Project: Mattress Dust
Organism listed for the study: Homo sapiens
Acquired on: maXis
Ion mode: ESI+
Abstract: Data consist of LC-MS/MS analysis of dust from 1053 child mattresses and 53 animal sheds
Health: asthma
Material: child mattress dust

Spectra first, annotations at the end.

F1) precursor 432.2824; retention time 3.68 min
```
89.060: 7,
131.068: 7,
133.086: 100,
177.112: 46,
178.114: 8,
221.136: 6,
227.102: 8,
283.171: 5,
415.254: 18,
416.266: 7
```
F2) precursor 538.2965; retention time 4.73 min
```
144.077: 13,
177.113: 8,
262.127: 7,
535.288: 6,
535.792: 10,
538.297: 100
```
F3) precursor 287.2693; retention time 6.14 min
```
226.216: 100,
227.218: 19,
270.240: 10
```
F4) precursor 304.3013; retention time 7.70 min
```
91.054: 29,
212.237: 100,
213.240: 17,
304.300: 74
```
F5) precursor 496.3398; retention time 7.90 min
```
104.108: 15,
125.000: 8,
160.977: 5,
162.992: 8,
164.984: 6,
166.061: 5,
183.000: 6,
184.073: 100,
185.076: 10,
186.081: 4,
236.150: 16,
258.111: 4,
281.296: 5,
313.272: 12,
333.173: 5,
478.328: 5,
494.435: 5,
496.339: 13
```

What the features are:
F1 (432.2824): [M+NH4]+ of C18H38O10: Nonaethylene glycol, OCCOCCOCCOCCOCCOCCOCCOCCOCCO. Likely class: Organooxygen compounds. Confidence 0.90.
Assigned peaks: m/z 89.060 C4H9O2+ from *CCOCCO; m/z 133.086 C6H13O3+ from *CCOCCOCCO; m/z 221.136 C10H21O5+ from *CCOCCOCCOCCOCCO; m/z 415.254 C18H39O10+
Candidates for C18H38O10 [M+NH4]+, with the chance of each: Nonaethylene glycol, OCCOCCOCCOCCOCCOCCOCCOCCOCCO 0.90; other 0.10
F2 (538.2965): Not annotated.
F3 (287.2693): Likely formula C16H34N2O2 ([M+H]+, ion C16H35N2O2+).
Assigned peaks: m/z 226.216 C14H28NO+; m/z 270.240 C16H32NO2+
Candidates for C16H34N2O2 [M+H]+, with the chance of each: N-[2-(2-hydroxyethylamino)ethyl]dodecanamide, CCCCCCCCCCCC(=O)NCCNCCO 0.47; N-(2-aminoethyl)-N-(2-hydroxyethyl)dodecanamide, CCCCCCCCCCCC(=O)N(CCN)CCO 0.05; other 0.48
F4 (304.3013): [M]+ of C21H38N: Benzododecinium, CCCCCCCCCCCC[N+](C)(C)Cc1ccccc1, or an isomer much like it.
Assigned peaks: m/z 91.054 C7H7+; m/z 212.237 C14H30N+; m/z 304.300 precursor
Candidates for C21H38N [M]+, with the chance of each: Benzododecinium, CCCCCCCCCCCC[N+](C)(C)Cc1ccccc1 0.97; other 0.03
F5 (496.3398): Level 3: LPC 16:0 | C24H50NO7P | [M+H]+.
Assigned peaks: m/z 104.108 C5H14NO+; m/z 125.000 C2H6O4P+; m/z 166.061 C5H13NO3P+; m/z 184.073 C5H15NO4P+; m/z 313.272 C19H37O3+; m/z 478.328 C24H49NO6P+; m/z 496.339 precursor
